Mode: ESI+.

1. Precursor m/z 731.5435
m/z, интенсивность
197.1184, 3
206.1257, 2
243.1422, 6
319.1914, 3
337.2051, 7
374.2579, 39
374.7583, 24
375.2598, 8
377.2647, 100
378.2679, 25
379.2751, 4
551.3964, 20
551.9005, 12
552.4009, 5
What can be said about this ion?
Ion formula C42H76NaO8+; adduct and structure open. Confidence 0.99. It comes off at 9.1 min.
Assigned peaks: m/z 551.3964 C32H55O7+

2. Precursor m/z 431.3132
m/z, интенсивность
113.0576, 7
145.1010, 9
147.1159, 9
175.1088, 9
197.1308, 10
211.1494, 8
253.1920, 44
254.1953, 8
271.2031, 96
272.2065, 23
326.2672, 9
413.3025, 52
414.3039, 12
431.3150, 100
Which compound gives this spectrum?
C27H43O4+; most likely C27H42O4 as [M+H]+. No structure assigned. Class: Steroids and steroid derivatives. Confidence 0.95. It comes off at 7.8 min.
Assigned peaks: m/z 145.1010 C11H13+ | m/z 147.1159 C11H15+ | m/z 197.1308 C15H17+ | m/z 253.1920 C19H25+ | m/z 271.2031 C19H27O+ | m/z 413.3025 C27H41O3+ (H2O lost) | m/z 431.3150 C27H43O4+ (precursor)

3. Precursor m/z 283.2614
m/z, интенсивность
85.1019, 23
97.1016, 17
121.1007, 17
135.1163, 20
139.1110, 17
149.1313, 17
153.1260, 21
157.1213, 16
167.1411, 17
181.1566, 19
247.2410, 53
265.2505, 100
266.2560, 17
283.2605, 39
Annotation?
Ion formula C18H35O2+; adduct and structure open. Confidence 1.00. It comes off at 8.6 min.
Assigned peaks: m/z 85.1019 C6H13+ | m/z 97.1016 C7H13+ | m/z 121.1007 C9H13+ | m/z 135.1163 C10H15+ | m/z 139.1110 C9H15O+ | m/z 149.1313 C11H17+ | m/z 153.1260 C10H17O+ | m/z 157.1213 C9H17O2+ | m/z 167.1411 C11H19O+ | m/z 181.1566 C12H21O+ | m/z 247.2410 C18H31+ (2 H2O lost) | m/z 265.2505 C18H33O+ (H2O lost) | m/z 283.2605 C18H35O2+ (precursor)

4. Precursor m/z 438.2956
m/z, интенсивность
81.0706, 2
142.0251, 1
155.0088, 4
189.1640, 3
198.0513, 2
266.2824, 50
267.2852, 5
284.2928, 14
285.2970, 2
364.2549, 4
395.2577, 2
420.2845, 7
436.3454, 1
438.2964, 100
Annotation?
[M+H]+ of C21H44NO6P. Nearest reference: LPE O-16:1; the fit is partial. (ether lysophosphatidylethanolamine). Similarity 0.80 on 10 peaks. It comes off at 7.8 min.
Assigned peaks: m/z 81.0706 C6H9+ | m/z 142.0251 C2H9NO4P+ | m/z 155.0088 C3H8O5P+ | m/z 198.0513 C5H13NO5P+ | m/z 266.2824 C18H36N+ | m/z 284.2928 C18H38NO+ | m/z 420.2845 C21H43NO5P+ (H2O lost) | m/z 438.2964 C21H45NO6P+ (precursor)

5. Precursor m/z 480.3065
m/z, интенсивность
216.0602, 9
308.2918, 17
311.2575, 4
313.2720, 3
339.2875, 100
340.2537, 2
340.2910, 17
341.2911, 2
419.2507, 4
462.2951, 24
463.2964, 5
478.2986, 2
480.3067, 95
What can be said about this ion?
Lipid: LPE 18:1 (C23H46NO7P, [M+H]+). It comes off at 7.8 min.
Assigned peaks: m/z 308.2918 C20H38NO+ | m/z 339.2875 C21H39O3+ | m/z 462.2951 C23H45NO6P+ (H2O lost) | m/z 480.3067 C23H47NO7P+ (precursor)

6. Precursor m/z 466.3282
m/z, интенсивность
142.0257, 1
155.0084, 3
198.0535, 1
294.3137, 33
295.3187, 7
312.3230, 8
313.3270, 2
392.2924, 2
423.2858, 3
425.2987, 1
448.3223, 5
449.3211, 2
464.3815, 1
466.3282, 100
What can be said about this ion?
C23H49NO6P+; most likely C23H48NO6P as [M+H]+. No structure assigned. Confidence 0.96. It comes off at 8.7 min.
Assigned peaks: m/z 155.0084 C3H8O5P+ | m/z 294.3137 C20H40N+ | m/z 312.3230 C20H42NO+ | m/z 392.2924 C20H43NO4P+ (C3H6O2 lost) | m/z 423.2858 C21H44O6P+ (C2H5N lost) | m/z 425.2987 C21H46O6P+ (C2H3N lost) | m/z 466.3282 C23H49NO6P+ (precursor)
Ranked candidates for C23H48NO6P [M+H]+: CCCCCCCCC=CCCCCCCCCNCCOP(=O)(O)OCC(O)CO (in silico) (9%) | none of these (91%)

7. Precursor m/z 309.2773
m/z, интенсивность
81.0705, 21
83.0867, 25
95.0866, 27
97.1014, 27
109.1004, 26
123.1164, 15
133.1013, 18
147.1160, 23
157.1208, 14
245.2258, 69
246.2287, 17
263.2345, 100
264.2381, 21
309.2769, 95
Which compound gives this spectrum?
C20H37O2+; most likely C20H36O2 as [M+H]+. No structure assigned. Class: Fatty Acyls. Confidence 0.96. It comes off at 9.8 min.
Assigned peaks: m/z 81.0705 C6H9+ | m/z 95.0866 C7H11+ | m/z 97.1014 C7H13+ | m/z 109.1004 C8H13+ | m/z 123.1164 C9H15+ | m/z 133.1013 C10H13+ | m/z 147.1160 C11H15+ | m/z 157.1208 C9H17O2+ | m/z 245.2258 C18H29+ (C2H8O2 lost) | m/z 263.2345 C18H31O+ (C2H6O lost) | m/z 309.2769 C20H37O2+ (precursor)

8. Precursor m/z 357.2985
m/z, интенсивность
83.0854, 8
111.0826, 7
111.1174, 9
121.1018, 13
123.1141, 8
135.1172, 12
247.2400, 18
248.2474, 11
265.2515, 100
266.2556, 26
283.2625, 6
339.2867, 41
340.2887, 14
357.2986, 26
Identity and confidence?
Level 3: C21H40O4 | [M+H]+ | MG 18:1 or isomer. It comes off at 9.8 min.
Assigned peaks: m/z 83.0854 C6H11+ | m/z 111.1174 C8H15+ | m/z 121.1018 C9H13+ | m/z 135.1172 C10H15+ | m/z 247.2400 C18H31+ | m/z 265.2515 C18H33O+ (C3H8O3 lost) | m/z 283.2625 C18H35O2+ (C3H6O2 lost) | m/z 339.2867 C21H39O3+ (H2O lost) | m/z 357.2986 C21H41O4+ (precursor)

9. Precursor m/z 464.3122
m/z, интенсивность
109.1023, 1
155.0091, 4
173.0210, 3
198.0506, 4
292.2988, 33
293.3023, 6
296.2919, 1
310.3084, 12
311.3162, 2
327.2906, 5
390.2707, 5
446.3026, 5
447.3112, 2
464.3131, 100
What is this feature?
C23H47NO6P+; most likely C23H46NO6P as [M+H]+. No structure assigned. Class: Glycerophospholipids. Confidence 0.95. It comes off at 8.0 min.
Assigned peaks: m/z 155.0091 C3H8O5P+ | m/z 173.0210 C3H10O6P+ | m/z 198.0506 C5H13NO5P+ | m/z 292.2988 C20H38N+ | m/z 296.2919 C19H38NO+ | m/z 310.3084 C20H40NO+ | m/z 327.2906 C20H39O3+ | m/z 446.3026 C23H45NO5P+ (H2O lost) | m/z 464.3131 C23H47NO6P+ (precursor)
Ranked candidates for C23H46NO6P [M+H]+: CCCCCC=CCC=CCCCCCCCCNCCOP(=O)(O)OCC(O)CO (in silico) (14%) | none of these (86%)

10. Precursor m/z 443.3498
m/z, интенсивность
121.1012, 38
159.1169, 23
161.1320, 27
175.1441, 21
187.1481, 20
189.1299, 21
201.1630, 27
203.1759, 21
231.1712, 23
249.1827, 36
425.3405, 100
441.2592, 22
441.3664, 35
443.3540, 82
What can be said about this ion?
Ion formula C29H47O3+; adduct and structure open. Confidence 0.98. It comes off at 7.7 min.
Assigned peaks: m/z 121.1012 C9H13+ | m/z 159.1169 C12H15+ | m/z 161.1320 C12H17+ | m/z 187.1481 C14H19+ | m/z 201.1630 C15H21+ | m/z 249.1827 C16H25O2+ | m/z 425.3405 C29H45O2+ (H2O lost) | m/z 443.3540 C29H47O3+ (precursor)

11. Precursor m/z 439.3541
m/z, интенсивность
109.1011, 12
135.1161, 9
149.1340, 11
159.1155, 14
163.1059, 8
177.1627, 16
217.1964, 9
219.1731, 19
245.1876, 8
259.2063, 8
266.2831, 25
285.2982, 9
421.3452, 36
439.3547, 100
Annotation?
Ion formula C30H47O2+; adduct and structure open. Confidence 0.91. It comes off at 8.0 min.
Assigned peaks: m/z 109.1011 C8H13+ | m/z 135.1161 C10H15+ | m/z 159.1155 C12H15+ | m/z 177.1627 C13H21+ | m/z 219.1731 C15H23O+ | m/z 245.1876 C17H25O+ | m/z 259.2063 C18H27O+ | m/z 421.3452 C30H45O+ (H2O lost) | m/z 439.3547 C30H47O2+ (precursor)

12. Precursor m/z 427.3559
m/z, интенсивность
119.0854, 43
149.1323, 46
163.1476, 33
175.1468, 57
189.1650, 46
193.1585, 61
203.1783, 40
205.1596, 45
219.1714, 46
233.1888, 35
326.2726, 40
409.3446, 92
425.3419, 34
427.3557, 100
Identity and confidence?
Ion formula C29H47O2+; adduct and structure open. Confidence 0.97. It comes off at 7.7 min.
Assigned peaks: m/z 119.0854 C9H11+ | m/z 149.1323 C11H17+ | m/z 163.1476 C12H19+ | m/z 175.1468 C13H19+ | m/z 193.1585 C13H21O+ | m/z 203.1783 C15H23+ | m/z 205.1596 C14H21O+ | m/z 233.1888 C16H25O+ | m/z 409.3446 C29H45O+ (H2O lost) | m/z 427.3557 C29H47O2+ (precursor)
Ranked candidates for C29H46O2 [M+H]+: CC1(C)CCC2(O)CCC3(C)C(=CCC4C5(C)CCC(=O)C(C)(C)C5CCC43C)C2C1 (7%) | CC1C(=O)CCC2(C)C1CCC1(C)C2CCC2C3C4OCC3(CCC4(C)C)CCC21C (7%) | CC1(C)CCC23CCC4(C)C(CCC5C6(C)CCC(=O)C(C)(C)C6CCC54C)C2C1O3 (6%) | none of these (80%)

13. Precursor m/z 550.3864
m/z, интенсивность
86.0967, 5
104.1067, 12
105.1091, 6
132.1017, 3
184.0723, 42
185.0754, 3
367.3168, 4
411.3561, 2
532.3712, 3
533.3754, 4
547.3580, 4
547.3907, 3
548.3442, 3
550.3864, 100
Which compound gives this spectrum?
Fragments are those of a lysophosphatidylcholine. Mass fits LPC 20:1, C28H56NO7P, as [M+H]+. The chain is known only by its carbons and double bonds. It comes off at 8.7 min.
Assigned peaks: m/z 86.0967 C5H12N+ | m/z 104.1067 C5H14NO+ | m/z 132.1017 C6H14NO2+ | m/z 184.0723 C5H15NO4P+ | m/z 367.3168 C23H43O3+ | m/z 532.3712 C28H55NO6P+ (H2O lost) | m/z 550.3864 C28H57NO7P+ (precursor)

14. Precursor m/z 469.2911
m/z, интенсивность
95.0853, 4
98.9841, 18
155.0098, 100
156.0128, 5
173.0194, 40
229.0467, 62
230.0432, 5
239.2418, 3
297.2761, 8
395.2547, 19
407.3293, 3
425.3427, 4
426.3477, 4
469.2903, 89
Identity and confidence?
Lipid LPG O-16:1 (C22H45O8P, [M+H]+); chains and positions are not fixed. Confidence 0.92. It comes off at 8.3 min.
Assigned peaks: m/z 95.0853 C7H11+ | m/z 98.9841 H4O4P+ | m/z 155.0098 C3H8O5P+ | m/z 173.0194 C3H10O6P+ | m/z 297.2761 C19H37O2+ | m/z 395.2547 C19H40O6P+ (C3H6O2 lost) | m/z 469.2903 C22H46O8P+ (precursor)

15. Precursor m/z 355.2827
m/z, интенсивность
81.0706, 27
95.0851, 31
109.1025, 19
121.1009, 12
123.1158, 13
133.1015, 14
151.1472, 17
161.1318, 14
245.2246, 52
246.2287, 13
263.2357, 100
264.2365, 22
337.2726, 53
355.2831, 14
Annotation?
C21H38O4, seen as [M+H]+: MG 18:2. It comes off at 9.1 min.
Assigned peaks: m/z 81.0706 C6H9+ | m/z 95.0851 C7H11+ | m/z 121.1009 C9H13+ | m/z 123.1158 C9H15+ | m/z 133.1015 C10H13+ | m/z 151.1472 C11H19+ | m/z 161.1318 C12H17+ | m/z 245.2246 C18H29+ | m/z 263.2357 C18H31O+ (C3H8O3 lost) | m/z 337.2726 C21H37O3+ (H2O lost) | m/z 355.2831 C21H39O4+ (precursor)

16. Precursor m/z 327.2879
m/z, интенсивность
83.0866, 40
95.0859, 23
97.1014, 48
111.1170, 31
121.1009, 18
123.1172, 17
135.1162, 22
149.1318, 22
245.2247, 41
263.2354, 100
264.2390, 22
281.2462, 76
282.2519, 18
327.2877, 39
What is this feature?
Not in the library, but it fragments like FA 18:2 ethyl ester offset by +18.0106 = +H2O. That gives C20H39O3+. Likely change: water added: a hydrated form, or a less dehydrated ion of the same compound. Treat the relationship as a lead only. It comes off at 9.6 min.
Assigned peaks: m/z 83.0866 C6H11+ | m/z 95.0859 C7H11+ | m/z 97.1014 C7H13+ | m/z 111.1170 C8H15+ | m/z 121.1009 C9H13+ | m/z 123.1172 C9H15+ | m/z 135.1162 C10H15+ | m/z 149.1318 C11H17+ | m/z 245.2247 C18H29+ (C2H10O3 lost) | m/z 263.2354 C18H31O+ (C2H8O2 lost) | m/z 281.2462 C18H33O2+ (C2H6O lost) | m/z 327.2877 C20H39O3+ (precursor)

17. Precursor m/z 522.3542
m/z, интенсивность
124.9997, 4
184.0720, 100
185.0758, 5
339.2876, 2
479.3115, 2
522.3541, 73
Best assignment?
Ion formula C26H53NO7P+; adduct and structure open. Class: Glycerophospholipids. Confidence 1.00. It comes off at 7.7 min.
Assigned peaks: m/z 124.9997 C2H6O4P+ | m/z 184.0720 C5H15NO4P+ | m/z 522.3541 C26H53NO7P+ (precursor)

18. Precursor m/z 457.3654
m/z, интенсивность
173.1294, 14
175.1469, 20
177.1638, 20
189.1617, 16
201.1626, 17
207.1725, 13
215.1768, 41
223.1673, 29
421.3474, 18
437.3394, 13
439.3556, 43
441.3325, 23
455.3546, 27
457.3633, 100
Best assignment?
Ion formula C30H49O3+; adduct and structure open. Confidence 0.99. It comes off at 8.0 min.
Assigned peaks: m/z 175.1469 C13H19+ | m/z 177.1638 C13H21+ | m/z 189.1617 C14H21+ | m/z 201.1626 C15H21+ | m/z 207.1725 C14H23O+ | m/z 215.1768 C16H23+ | m/z 223.1673 C14H23O2+ | m/z 421.3474 C30H45O+ (2 H2O lost) | m/z 439.3556 C30H47O2+ (H2O lost) | m/z 441.3325 C29H45O3+ (CH4 lost) | m/z 457.3633 C30H49O3+ (precursor)
Ranked candidates for C30H48O3 [M+H]+: Soyasapogenol E, CC1(C)CC(=O)C2(C)CCC3(C)C(=CCC4C5(C)CCC(O)C(C)(CO)C5CCC43C)C2C1 (6%) | CC12COC(C1)C1(C)CCC3(C)C(=CCC4C5(C)CCC(O)C(C)(CO)C5CCC43C)C1C2 (4%) | 16-Deoxysaikogenin F, CC1(C)CCC23CCC4(C)C5(C)CCC6C(C)(CO)C(O)CCC6(C)C5C=CC4(OC2)C3C1 (3%) | none of these (87%)

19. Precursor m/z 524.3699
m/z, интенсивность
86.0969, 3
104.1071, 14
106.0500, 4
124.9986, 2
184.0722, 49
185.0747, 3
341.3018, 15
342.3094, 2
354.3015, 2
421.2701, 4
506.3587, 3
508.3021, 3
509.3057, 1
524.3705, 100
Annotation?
Lipid: LPC 18:0 (C26H54NO7P, [M+H]+). The spectrum gives chain length, not branching or attachment site. It comes off at 8.5 min.
Assigned peaks: m/z 86.0969 C5H12N+ | m/z 104.1071 C5H14NO+ | m/z 106.0500 C3H8NO3+ | m/z 124.9986 C2H6O4P+ | m/z 184.0722 C5H15NO4P+ | m/z 341.3018 C21H41O3+ | m/z 421.2701 C21H42O6P+ | m/z 506.3587 C26H53NO6P+ (H2O lost) | m/z 524.3705 C26H55NO7P+ (precursor)

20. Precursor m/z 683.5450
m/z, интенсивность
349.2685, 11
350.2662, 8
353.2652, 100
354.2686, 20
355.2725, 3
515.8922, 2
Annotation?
Ion formula C38H76NaO8+; adduct and structure open. Confidence 0.99. It comes off at 9.7 min.
Assigned peaks: m/z 349.2685 C20H38NaO3+

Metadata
Sample origin: Mus musculus
Instrument: maXis
Preparation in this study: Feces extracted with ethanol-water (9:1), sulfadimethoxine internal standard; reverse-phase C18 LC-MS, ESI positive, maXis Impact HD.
Extract: ethanol-water (9:1)
Antibiotics: none
Method: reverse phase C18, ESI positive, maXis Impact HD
Strain: C57Bl/6
Treatment: normal chow diet
Time: 2 months
Material: feces
Dataset: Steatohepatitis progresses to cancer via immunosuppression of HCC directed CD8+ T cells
